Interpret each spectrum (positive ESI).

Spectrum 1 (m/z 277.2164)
{"mz_array": [277.217, 135.117, 107.086, 93.070, 121.101, 149.133, 95.086, 81.070, 79.054, 67.055], "intensity_array": [100, 51, 47, 43, 37, 35, 31, 28, 23, 17], "assignment": ["C18H29O2+ (precursor)", "C10H15+", "C8H11+", "C7H9+", "C9H13+", "C11H17+", "C7H11+", "C6H9+", "C6H7+", "C5H7+"]}
Annotation: The ion is C18H29O2+. Estimated probability 1.00. Retention time: 225 s.

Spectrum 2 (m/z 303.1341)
{"mz_array": [303.134, 166.050, 138.055, 285.123, 257.129, 272.116, 274.095, 275.139, 138.091, 260.129], "intensity_array": [100, 28, 21, 20, 19, 12, 10, 9, 8, 5], "assignment": ["C16H19N2O4+ (precursor)", "C8H8NO3+", "C7H8NO2+", "C16H17N2O3+ (H2O lost)", "C15H17N2O2+ (CH2O2 lost)", "C15H16N2O3+•", "C14H14N2O4+•", "C15H19N2O3+ (CO lost)", "C8H12NO+", "C15H18NO3+ (HNCO lost)"]}
Annotation: Ion C16H19N2O4+, likely [M+H]+ of C16H18N2O4; structure open. Estimated probability 0.85. Retention time: 225 s.

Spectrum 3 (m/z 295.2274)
{"mz_array": [277.217, 107.086, 81.070, 135.117, 95.086, 93.070, 149.133, 121.101, 259.206, 67.055], "intensity_array": [100, 43, 41, 32, 31, 26, 24, 23, 21, 20], "assignment": ["C18H29O2+ (H2O lost)", "C8H11+", "C6H9+", "C10H15+", "C7H11+", "C7H9+", "C11H17+", "C9H13+", "C18H27O+ (2 H2O lost)", "C5H7+"]}
Annotation: The ion is C18H31O3+. Estimated probability 1.00. Retention time: 226 s.

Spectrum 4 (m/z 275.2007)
{"mz_array": [275.201, 147.117, 105.070, 119.086, 133.101, 145.101, 91.054, 81.070, 159.117, 107.085], "intensity_array": [100, 33, 31, 29, 27, 17, 15, 14, 13, 12], "assignment": ["C18H27O2+ (precursor)", "C11H15+", "C8H9+", "C9H11+", "C10H13+", "C11H13+", "C7H7+", "C6H9+", "C12H15+", "C8H11+"]}
Annotation: The ion is C18H27O2+. Estimated probability 1.00. Retention time: 231 s.

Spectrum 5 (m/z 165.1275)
{"mz_array": [165.128, 147.117, 121.101, 81.070, 105.070, 119.086, 93.070, 107.086, 91.054, 95.086], "intensity_array": [100, 78, 42, 39, 35, 31, 22, 21, 20, 14], "assignment": ["C11H17O+ (precursor)", "C11H15+ (H2O lost)", "C9H13+ (C2H4O lost)", "C6H9+ (C5H8O lost)", "C8H9+ (C3H8O lost)", "C9H11+ (C2H6O lost)", "C7H9+ (C4H8O lost)", "C8H11+ (C3H6O lost)", "C7H7+ (C4H10O lost)", "C7H11+ (C4H6O lost)"]}
Annotation: The ion is C11H17O+. Estimated probability 1.00. Retention time: 240 s.

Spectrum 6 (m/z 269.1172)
{"mz_array": [175.076, 269.117, 251.107, 121.065, 227.106, 107.049, 133.065, 147.080, 84.081, 95.086], "intensity_array": [100, 77, 46, 12, 6, 6, 5, 4, 4, 4], "assignment": ["C11H11O2+ (C6H6O lost)", "C17H17O3+ (precursor)", "C17H15O2+ (H2O lost)", "C8H9O+", "C15H15O2+ (C2H2O lost)", "C7H7O+", "C9H9O+", "", "", ""]}
Annotation: The ion is C17H17O3+. Estimated probability 1.00. Retention time: 244 s.
Structure candidates, most likely first: Diphenolic acid, CC(CCC(=O)O)(c1ccc(O)cc1)c1ccc(O)cc1 as [M+H-H2O]+ 29%; CC(=O)C(=Cc1ccc(O)cc1)Cc1ccc(O)cc1 as [M+H]+ 6%; none of these 65%

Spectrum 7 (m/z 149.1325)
{"mz_array": [149.133, 93.070, 107.086, 81.070, 121.101, 79.054, 91.054, 131.049, 121.028, 69.070], "intensity_array": [100, 70, 38, 24, 22, 9, 8, 8, 6, 6], "assignment": ["C11H17+ (precursor)", "C7H9+ (C4H8 lost)", "C8H11+ (C3H6 lost)", "C6H9+ (C5H8 lost)", "C9H13+ (C2H4 lost)", "C6H7+ (C5H10 lost)", "C7H7+ (C4H10 lost)", "", "", "C5H9+ (C6H8 lost)"]}
Annotation: The ion is C11H17+. Estimated probability 1.00. Retention time: 245 s.

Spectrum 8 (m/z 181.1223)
{"mz_array": [121.101, 135.117, 163.112, 93.070, 79.054, 181.122, 107.086, 67.055, 145.101, 81.070], "intensity_array": [100, 90, 71, 58, 54, 50, 44, 44, 43, 39], "assignment": ["C9H13+ (C2H4O2 lost)", "C10H15+ (CH2O2 lost)", "C11H15O+ (H2O lost)", "C7H9+ (C4H8O2 lost)", "C6H7+", "C11H17O2+ (precursor)", "C8H11+ (C3H6O2 lost)", "C5H7+", "C11H13+ (2 H2O lost)", "C6H9+"]}
Annotation: The ion is C11H17O2+. Estimated probability 1.00. Retention time: 247 s.

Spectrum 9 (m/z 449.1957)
{"mz_array": [133.065, 171.081, 145.065, 107.049, 275.107, 319.133, 265.122, 136.062, 105.070, 121.065], "intensity_array": [100, 29, 27, 17, 8, 8, 8, 6, 5, 5], "assignment": ["C9H9O+", "C12H11O+", "C10H9O+", "C7H7O+", "C19H15O2+", "C21H19O3+", "C18H17O2+", "", "C8H9+", "C8H9O+"]}
Annotation: The ion is C27H29O6+. Estimated probability 0.98. Retention time: 247 s.

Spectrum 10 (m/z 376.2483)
{"mz_array": [376.249, 272.201, 290.212, 87.044, 273.204, 291.215, 244.206, 359.222, 358.240, 271.148], "intensity_array": [100, 25, 11, 9, 3, 2, 1, 1, 1, 1], "assignment": ["C22H34NO4+ (precursor)", "C18H26NO+", "C18H28NO2+ (C4H6O2 lost)", "C4H7O2+", "", "", "C17H26N+", "C22H31O4+ (NH3 lost)", "", ""]}
Annotation: Best ion formula, uncertain: C22H34NO4+. Estimated probability 0.70. Retention time: 248 s.

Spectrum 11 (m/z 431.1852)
{"mz_array": [133.065, 145.065, 171.081, 107.049, 413.172, 275.107, 239.107, 319.133, 431.187, 121.065], "intensity_array": [100, 25, 22, 20, 14, 11, 11, 8, 7, 7], "assignment": ["C9H9O+", "C10H9O+", "C12H11O+", "C7H7O+", "", "C19H15O2+", "C16H15O2+", "C21H19O3+", "C27H27O5+ (precursor)", "C8H9O+"]}
Annotation: The ion is C27H27O5+. Estimated probability 0.94. Retention time: 248 s.

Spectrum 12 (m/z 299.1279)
{"mz_array": [133.065, 107.049, 263.107, 239.071, 281.118, 245.096, 145.065, 149.060, 281.082, 121.065], "intensity_array": [100, 73, 22, 14, 14, 10, 7, 5, 5, 5], "assignment": ["C9H9O+", "C7H7O+ from *Cc1cccc(O)c1", "C18H15O2+ (2 H2O lost)", "", "C18H17O3+ (H2O lost)", "C18H13O+ (3 H2O lost)", "C10H9O+", "C9H9O2+", "", "C8H9O+"]}
Annotation: Enterolactone, C18H18O4, [M+H]+, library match (level 2). SMILES O=C1OCC(Cc2cccc(O)c2)C1Cc1cccc(O)c1. Retention time: 251 s.

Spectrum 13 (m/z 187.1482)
{"mz_array": [187.148, 145.101, 159.117, 131.085, 117.070, 91.054, 93.070, 119.086, 159.080, 133.101], "intensity_array": [100, 44, 25, 25, 13, 9, 8, 7, 6, 6], "assignment": ["C14H19+ (precursor)", "C11H13+ (C3H6 lost)", "C12H15+ (C2H4 lost)", "C10H11+ (C4H8 lost)", "C9H9+ (C5H10 lost)", "C7H7+ (C7H12 lost)", "C7H9+ (C7H10 lost)", "C9H11+ (C5H8 lost)", "", "C10H13+ (C4H6 lost)"]}
Annotation: The ion is C14H19+. Estimated probability 0.99. Retention time: 253 s.

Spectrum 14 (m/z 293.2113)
{"mz_array": [275.201, 293.211, 81.070, 109.065, 107.086, 93.070, 95.085, 133.101, 105.070, 69.070], "intensity_array": [100, 67, 59, 52, 37, 36, 35, 35, 29, 27], "assignment": ["C18H27O2+ (H2O lost)", "C18H29O3+ (precursor)", "C6H9+", "C7H9O+", "C8H11+", "C7H9+", "C7H11+", "C10H13+", "C8H9+", "C5H9+"]}
Annotation: The ion is C18H29O3+. Estimated probability 1.00. Retention time: 254 s.

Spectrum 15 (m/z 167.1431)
{"mz_array": [167.143, 149.133, 69.070, 83.086, 107.086, 93.070, 81.070, 95.086, 121.101, 84.960], "intensity_array": [100, 90, 55, 48, 35, 35, 31, 31, 29, 27], "assignment": ["C11H19O+ (precursor)", "C11H17+ (H2O lost)", "C5H9+ (C6H10O lost)", "C6H11+ (C5H8O lost)", "C8H11+ (C3H8O lost)", "C7H9+ (C4H10O lost)", "C6H9+ (C5H10O lost)", "C7H11+ (C4H8O lost)", "C9H13+ (C2H6O lost)", ""]}
Annotation: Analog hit: Citronellic acid | CC(C)=CCCC(C)CC(=O)O | [M+H-H2O]+ | delta +14.0157 | +CH2. Ion formula C11H19O+. Likely change: one more CH2 (methylated form or homolog). Retention time: 263 s.

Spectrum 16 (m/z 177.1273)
{"mz_array": [177.127, 159.117, 93.070, 133.101, 81.070, 131.086, 117.070, 79.054, 91.054, 135.117], "intensity_array": [100, 41, 23, 20, 15, 14, 11, 10, 9, 9], "assignment": ["C12H17O+ (precursor)", "C12H15+ (H2O lost)", "C7H9+ (C5H8O lost)", "C10H13+ (C2H4O lost)", "C6H9+ (C6H8O lost)", "C10H11+ (C2H6O lost)", "C9H9+ (C3H8O lost)", "C6H7+ (C6H10O lost)", "C7H7+ (C5H10O lost)", "C10H15+ (C2H2O lost)"]}
Annotation: The ion is C12H17O+. Estimated probability 1.00. Retention time: 270 s.

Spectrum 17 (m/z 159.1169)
{"mz_array": [159.117, 131.086, 117.070, 105.070, 91.054, 79.054, 81.070, 67.055, 144.093, 118.073], "intensity_array": [100, 38, 27, 7, 6, 3, 2, 2, 2, 2], "assignment": ["C12H15+ (precursor)", "C10H11+ (C2H4 lost)", "C9H9+ (C3H6 lost)", "C8H9+ (C4H6 lost)", "C7H7+ (C5H8 lost)", "C6H7+ (C6H8 lost)", "C6H9+ (C6H6 lost)", "C5H7+ (C7H8 lost)", "", ""]}
Annotation: The ion is C12H15+. Estimated probability 1.00. Retention time: 270 s.

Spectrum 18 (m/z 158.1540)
{"mz_array": [158.154, 102.091, 57.070, 125.002, 55.935, 131.086], "intensity_array": [100, 39, 12, 1, 1, 1], "assignment": ["C9H20NO+ (precursor)", "C5H12NO+ (C4H8 lost)", "C4H9+", "", "", ""]}
Annotation: Ion C9H20NO+, likely [M+H]+ of C9H19NO; structure open. Estimated probability 0.96. Retention time: 274 s.

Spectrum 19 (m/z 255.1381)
{"mz_array": [119.049, 121.065, 161.096, 255.138, 91.054, 213.091, 107.049, 212.083, 195.081, 147.080], "intensity_array": [100, 79, 41, 34, 27, 22, 22, 15, 11, 7], "assignment": ["C8H7O+", "C8H9O+", "C11H13O+ (C6H6O lost)", "C17H19O2+ (precursor)", "C7H7+", "C14H13O2+ (C3H6 lost)", "C7H7O+", "C14H12O2+•", "C14H11O+ (C3H8O lost)", "C10H11O+"]}
Annotation: The ion is C17H19O2+. Estimated probability 1.00. Retention time: 276 s.

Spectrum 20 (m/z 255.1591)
{"mz_array": [195.138, 109.101, 151.148, 57.070, 149.133, 139.075, 167.143, 255.159, 137.096, 191.144], "intensity_array": [100, 21, 13, 13, 10, 9, 7, 7, 6, 6], "assignment": ["C12H19O2+ (C2H4O2 lost)", "C8H13+", "C11H19+", "C4H9+", "C11H17+", "C8H11O2+", "C11H19O+ (C3H4O3 lost)", "C14H23O4+ (precursor)", "C9H13O+", "C13H19O+ (CH2O2 + H2O lost)"]}
Annotation: Ion C14H23O4+, likely [M+H]+ of C14H22O4; structure open. Estimated probability 0.91. Retention time: 283 s.

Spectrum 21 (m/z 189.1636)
{"mz_array": [189.164, 133.101, 161.096, 119.085, 147.117, 105.070, 95.086, 121.101, 81.070, 91.054], "intensity_array": [100, 63, 56, 32, 31, 29, 20, 15, 12, 11], "assignment": ["C14H21+ (precursor)", "C10H13+ (C4H8 lost)", "", "C9H11+ (C5H10 lost)", "C11H15+ (C3H6 lost)", "C8H9+ (C6H12 lost)", "C7H11+ (C7H10 lost)", "C9H13+ (C5H8 lost)", "C6H9+", "C7H7+ (C7H14 lost)"]}
Annotation: The ion is C14H21+. Estimated probability 1.00. Retention time: 285 s.

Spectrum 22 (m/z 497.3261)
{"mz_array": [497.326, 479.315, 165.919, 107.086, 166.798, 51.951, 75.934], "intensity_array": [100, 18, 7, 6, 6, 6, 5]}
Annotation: Not annotated. Retention time: 288 s.

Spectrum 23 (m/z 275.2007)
{"mz_array": [275.201, 133.101, 105.070, 147.117, 119.086, 91.054, 81.070, 145.101, 131.086, 93.070], "intensity_array": [100, 30, 30, 29, 26, 20, 14, 14, 13, 12], "assignment": ["C18H27O2+ (precursor)", "C10H13+", "C8H9+", "C11H15+", "C9H11+", "C7H7+", "C6H9+", "C11H13+", "C10H11+", "C7H9+"]}
Annotation: The ion is C18H27O2+. Estimated probability 1.00. Retention time: 292 s.

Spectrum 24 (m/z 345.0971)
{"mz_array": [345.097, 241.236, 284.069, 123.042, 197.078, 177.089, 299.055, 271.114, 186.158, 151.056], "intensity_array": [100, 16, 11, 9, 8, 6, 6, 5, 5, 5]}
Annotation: No confident match or formula. Retention time: 295 s.

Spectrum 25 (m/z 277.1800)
{"mz_array": [137.060, 81.070, 135.117, 111.044, 121.101, 93.070, 95.086, 67.055, 147.117, 109.065], "intensity_array": [100, 17, 13, 12, 11, 9, 8, 7, 7, 7], "assignment": ["C8H9O2+", "C6H9+", "C10H15+", "C6H7O2+", "C9H13+", "C7H9+", "C7H11+", "C5H7+", "C11H15+", "C7H9O+"]}
Annotation: The ion is C17H25O3+. Estimated probability 1.00. Retention time: 299 s.

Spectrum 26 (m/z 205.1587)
{"mz_array": [205.159, 187.148, 145.102, 107.086, 161.132, 113.964, 131.086, 93.070, 105.070, 147.117], "intensity_array": [100, 84, 25, 22, 22, 21, 20, 19, 19, 16], "assignment": ["C14H21O+ (precursor)", "C14H19+ (H2O lost)", "C11H13+ (C3H8O lost)", "C8H11+ (C6H10O lost)", "C12H17+ (C2H4O lost)", "", "C10H11+ (C4H10O lost)", "C7H9+", "C8H9+", "C11H15+ (C3H6O lost)"]}
Annotation: The ion is C14H21O+. Estimated probability 1.00. Retention time: 305 s.

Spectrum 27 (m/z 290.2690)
{"mz_array": [290.269, 242.248, 122.081, 74.060, 88.076, 58.066, 56.050, 273.186, 135.080, 107.086], "intensity_array": [100, 45, 10, 10, 8, 6, 5, 5, 4, 4], "assignment": ["C16H36NO3+ (precursor)", "C15H32NO+ (CH4O2 lost)", "C4H12NO3+", "C3H8NO+", "C4H10NO+", "C3H8N+", "C3H6N+", "", "", "C8H11+"]}
Annotation: The ion is C16H36NO3+. Class: Organonitrogen compounds. Estimated probability 0.99. Retention time: 307 s.

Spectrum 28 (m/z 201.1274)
{"mz_array": [201.127, 173.096, 145.065, 159.117, 145.101, 117.070, 79.054, 158.073, 132.065, 71.906], "intensity_array": [100, 54, 28, 11, 8, 5, 5, 5, 3, 3], "assignment": ["C14H17O+ (precursor)", "C12H13O+ (C2H4 lost)", "C10H9O+ (C4H8 lost)", "C12H15+ (C2H2O lost)", "C11H13+ (C3H4O lost)", "C9H9+ (C5H8O lost)", "C6H7+", "", "", ""]}
Annotation: The ion is C14H17O+. Estimated probability 1.00. Retention time: 307 s.

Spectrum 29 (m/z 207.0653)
{"mz_array": [207.065, 147.044, 179.070, 164.047, 119.049, 91.054, 192.042, 151.075, 84.960, 81.070], "intensity_array": [100, 41, 35, 32, 24, 19, 19, 18, 13, 11], "assignment": ["C11H11O4+ (precursor)", "C9H7O2+ (C2H4O2 lost)", "C10H11O3+ (CO lost)", "C9H8O3+•", "C8H7O+ (C3H4O3 lost)", "C7H7+", "C10H8O4+•", "C9H11O2+ (C2O2 lost)", "", ""]}
Annotation: The ion is C11H11O4+. Estimated probability 1.00. Retention time: 309 s.

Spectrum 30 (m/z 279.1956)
{"mz_array": [279.196, 223.206, 83.049, 95.086, 139.075, 109.065, 81.070, 251.201, 67.055, 109.101], "intensity_array": [100, 83, 78, 75, 69, 61, 55, 46, 44, 38], "assignment": ["C17H27O3+ (precursor)", "C15H27O+ (C2O2 lost)", "C5H7O+", "C7H11+", "C8H11O2+", "C7H9O+", "C6H9+", "C16H27O2+ (CO lost)", "C5H7+", "C8H13+"]}
Annotation: The ion is C17H27O3+. Estimated probability 0.99. Retention time: 312 s.

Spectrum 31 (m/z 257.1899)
{"mz_array": [257.191, 121.101, 140.069, 199.148, 173.132, 239.179, 145.101, 157.101, 159.117, 213.164], "intensity_array": [100, 67, 30, 28, 19, 19, 18, 18, 13, 13], "assignment": ["C18H25O+ (precursor)", "C9H13+", "", "C15H19+ (C3H6O lost)", "C13H17+ (C5H8O lost)", "C18H23+ (H2O lost)", "C11H13+", "C12H13+", "C12H15+ (C6H10O lost)", "C16H21+ (C2H4O lost)"]}
Annotation: The ion is C18H25O+. Estimated probability 1.00. Retention time: 314 s.
Structure candidates for C18H26O2 [M+H-H2O]+, most likely first: CC(=O)C=CC=C(C)C=CC1=C(C)C(O)CCC1(C)C 15%; CC(=O)C=CC=C(C)C=CC1C(C)=CC(O)CC1(C)C 11%; none of these 74%

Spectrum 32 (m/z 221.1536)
{"mz_array": [221.154, 161.132, 90.977, 133.101, 119.086, 151.075, 93.070, 107.086, 175.148, 121.102], "intensity_array": [100, 38, 24, 12, 12, 11, 10, 9, 9, 8], "assignment": ["C14H21O2+ (precursor)", "C12H17+ (C2H4O2 lost)", "", "C10H13+ (C4H8O2 lost)", "C9H11+", "C9H11O2+ (C5H10 lost)", "C7H9+", "C8H11+", "C13H19+ (CH2O2 lost)", "C9H13+"]}
Annotation: The ion is C14H21O2+. Estimated probability 1.00. Retention time: 323 s.

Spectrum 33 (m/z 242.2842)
{"mz_array": [242.284, 71.086, 57.070, 130.159, 182.028, 105.970], "intensity_array": [100, 20, 18, 9, 3, 3], "assignment": ["C16H36N+ (precursor)", "C5H11+", "C4H9+", "C8H20N+", "", ""]}
Annotation: The ion is C16H36N+. Estimated probability 1.00. Retention time: 323 s.

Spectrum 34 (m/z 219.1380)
{"mz_array": [173.133, 201.164, 219.138, 131.086, 145.101, 119.086, 215.059, 174.136, 159.117, 158.109], "intensity_array": [100, 17, 16, 14, 12, 12, 11, 9, 8, 6], "assignment": ["C13H17+ (CH2O2 lost)", "", "C14H19O2+ (precursor)", "C10H11+ (C4H8O2 lost)", "C11H13+ (C3H6O2 lost)", "C9H11+", "", "", "C12H15+ (C2H4O2 lost)", ""]}
Annotation: The ion is C14H19O2+. Estimated probability 1.00. Retention time: 347 s.

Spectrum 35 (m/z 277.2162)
{"mz_array": [277.216, 93.070, 135.117, 121.101, 107.086, 79.054, 137.060, 81.070, 149.133, 95.086], "intensity_array": [100, 96, 94, 86, 74, 61, 52, 44, 44, 34], "assignment": ["C18H29O2+ (precursor)", "C7H9+", "C10H15+", "C9H13+", "C8H11+", "C6H7+", "C8H9O2+", "C6H9+", "C11H17+", "C7H11+"]}
Annotation: The ion is C18H29O2+. Estimated probability 1.00. Retention time: 355 s.

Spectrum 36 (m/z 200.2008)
{"mz_array": [200.201, 88.076, 102.091, 57.070, 159.117, 145.101, 71.086, 105.070, 131.085, 116.107], "intensity_array": [100, 16, 8, 8, 4, 4, 3, 3, 3, 2], "assignment": ["C12H26NO+ (precursor)", "C4H10NO+", "C5H12NO+ (C7H14 lost)", "C4H9+", "", "", "C5H11+", "", "", "C6H14NO+ (C6H12 lost)"]}
Annotation: Ion C12H26NO+, likely [M+H]+ of C12H25NO; structure open. Estimated probability 0.96. Retention time: 357 s.
Structure candidates for C12H25NO [M+H]+, most likely first: Dodecanamide, CCCCCCCCCCCC(N)=O 38%; N,N-Dimethyldecanamide, CCCCCCCCCC(=O)N(C)C 6%; none of these 56%

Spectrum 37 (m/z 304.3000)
{"mz_array": [304.300, 91.054, 212.238, 58.066, 280.802, 235.965], "intensity_array": [100, 55, 29, 17, 3, 2], "assignment": ["C21H38N+ (precursor)", "C7H7+", "C14H30N+ (C7H8 lost)", "C3H8N+", "", ""]}
Annotation: Benzododecinium, CCCCCCCCCCCC[N+](C)(C)Cc1ccccc1 or a close isomer (C21H38N, [M]+). Estimated probability 0.97. Retention time: 376 s.
Structure candidates for C21H38N [M]+, most likely first: Benzododecinium, CCCCCCCCCCCC[N+](C)(C)Cc1ccccc1 97%; none of these 3%

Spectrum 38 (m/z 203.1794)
{"mz_array": [203.180, 95.086, 133.101, 147.117, 161.133, 109.101, 105.070, 107.086, 119.086, 159.117], "intensity_array": [100, 39, 36, 33, 32, 31, 28, 27, 24, 23], "assignment": ["C15H23+ (precursor)", "C7H11+", "C10H13+ (C5H10 lost)", "C11H15+ (C4H8 lost)", "C12H17+ (C3H6 lost)", "C8H13+ (C7H10 lost)", "C8H9+ (C7H14 lost)", "C8H11+ (C7H12 lost)", "C9H11+ (C6H12 lost)", "C12H15+ (C3H8 lost)"]}
Annotation: The ion is C15H23+. Estimated probability 1.00. Retention time: 378 s.

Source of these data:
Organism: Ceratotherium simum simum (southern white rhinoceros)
MS platform: Q Exactive
Preparation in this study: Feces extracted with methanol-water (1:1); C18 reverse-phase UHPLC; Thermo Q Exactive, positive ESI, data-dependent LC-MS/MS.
This injection: material: feces; method: C18 reverse phase, positive ESI, Q Exactive; health: healthy; extract: methanol-water (1:1); sex: female
Dataset: SD Zoo - Rhino fecal samples 2019
MassIVE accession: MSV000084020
